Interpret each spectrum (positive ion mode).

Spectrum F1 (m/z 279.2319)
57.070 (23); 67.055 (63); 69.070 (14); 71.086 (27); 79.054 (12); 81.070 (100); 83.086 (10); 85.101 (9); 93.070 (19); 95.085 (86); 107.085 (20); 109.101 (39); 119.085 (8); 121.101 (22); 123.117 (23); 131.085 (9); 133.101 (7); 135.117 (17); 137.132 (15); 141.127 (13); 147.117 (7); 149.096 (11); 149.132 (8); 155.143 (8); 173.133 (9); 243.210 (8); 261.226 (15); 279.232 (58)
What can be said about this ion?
The ion is C18H31O2+. (p = 1.00). tR 6.2 min.
Peak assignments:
- m/z 57.070 C4H9+
- m/z 67.055 C5H7+
- m/z 69.070 C5H9+
- m/z 71.086 C5H11+
- m/z 79.054 C6H7+
- m/z 81.070 C6H9+
- m/z 83.086 C6H11+
- m/z 85.101 C6H13+
- m/z 93.070 C7H9+
- m/z 95.085 C7H11+
- m/z 107.085 C8H11+
- m/z 109.101 C8H13+
- m/z 119.085 C9H11+
- m/z 123.117 C9H15+
- m/z 131.085 C10H11+
- m/z 133.101 C10H13+
- m/z 135.117 C10H15+
- m/z 137.132 C10H17+
- m/z 141.127 C9H17O+
- m/z 147.117 C11H15+
- m/z 149.096 C10H13O+
- m/z 149.132 C11H17+
- m/z 155.143 C10H19O+
- m/z 243.210 C18H27+ (loss of 2 H2O)
- m/z 279.232 precursor

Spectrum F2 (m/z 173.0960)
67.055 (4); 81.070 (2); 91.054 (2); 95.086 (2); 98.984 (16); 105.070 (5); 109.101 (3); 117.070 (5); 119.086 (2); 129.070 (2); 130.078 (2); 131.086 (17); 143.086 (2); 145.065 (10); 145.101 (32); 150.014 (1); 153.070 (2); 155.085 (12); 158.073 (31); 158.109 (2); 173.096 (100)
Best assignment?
The ion is C12H13O+. (p = 1.00). tR 6.2 min.
Peak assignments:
- m/z 67.055 C5H7+
- m/z 81.070 C6H9+ (loss of C6H4O)
- m/z 91.054 C7H7+ (loss of C5H6O)
- m/z 105.070 C8H9+ (loss of C4H4O)
- m/z 117.070 C9H9+ (loss of C3H4O)
- m/z 119.086 C9H11+ (loss of C3H2O)
- m/z 129.070 C10H9+ (loss of C2H4O)
- m/z 131.086 C10H11+ (loss of C2H2O)
- m/z 143.086 C11H11+ (loss of CH2O)
- m/z 145.065 C10H9O+ (loss of C2H4)
- m/z 145.101 C11H13+ (loss of CO)
- m/z 155.085 C12H11+ (loss of H2O)
- m/z 158.073 C11H10O+•
- m/z 173.096 precursor

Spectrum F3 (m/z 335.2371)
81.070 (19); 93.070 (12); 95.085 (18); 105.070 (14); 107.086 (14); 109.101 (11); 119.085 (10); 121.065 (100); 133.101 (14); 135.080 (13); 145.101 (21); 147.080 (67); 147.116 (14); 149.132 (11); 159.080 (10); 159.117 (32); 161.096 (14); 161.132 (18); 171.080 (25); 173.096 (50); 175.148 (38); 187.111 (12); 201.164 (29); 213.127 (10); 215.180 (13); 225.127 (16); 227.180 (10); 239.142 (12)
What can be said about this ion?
Ion formula probably C24H31O+. (p = 0.53). tR 6.2 min.
Peak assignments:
- m/z 81.070 C6H9+
- m/z 93.070 C7H9+
- m/z 95.085 C7H11+
- m/z 105.070 C8H9+
- m/z 107.086 C8H11+
- m/z 109.101 C8H13+
- m/z 119.085 C9H11+
- m/z 121.065 C8H9O+
- m/z 133.101 C10H13+
- m/z 135.080 C9H11O+
- m/z 145.101 C11H13+
- m/z 147.080 C10H11O+
- m/z 147.116 C11H15+
- m/z 149.132 C11H17+
- m/z 159.080 C11H11O+
- m/z 159.117 C12H15+
- m/z 161.096 C11H13O+
- m/z 161.132 C12H17+
- m/z 171.080 C12H11O+
- m/z 173.096 C12H13O+
- m/z 175.148 C13H19+
- m/z 201.164 C15H21+
- m/z 213.127 C15H17O+
- m/z 215.180 C16H23+
- m/z 225.127 C16H17O+
- m/z 227.180 C17H23+
- m/z 239.142 C17H19O+ (loss of C7H12)

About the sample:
Source given for the study: environmental samples
Mass spectrometer: Q Exactive
Study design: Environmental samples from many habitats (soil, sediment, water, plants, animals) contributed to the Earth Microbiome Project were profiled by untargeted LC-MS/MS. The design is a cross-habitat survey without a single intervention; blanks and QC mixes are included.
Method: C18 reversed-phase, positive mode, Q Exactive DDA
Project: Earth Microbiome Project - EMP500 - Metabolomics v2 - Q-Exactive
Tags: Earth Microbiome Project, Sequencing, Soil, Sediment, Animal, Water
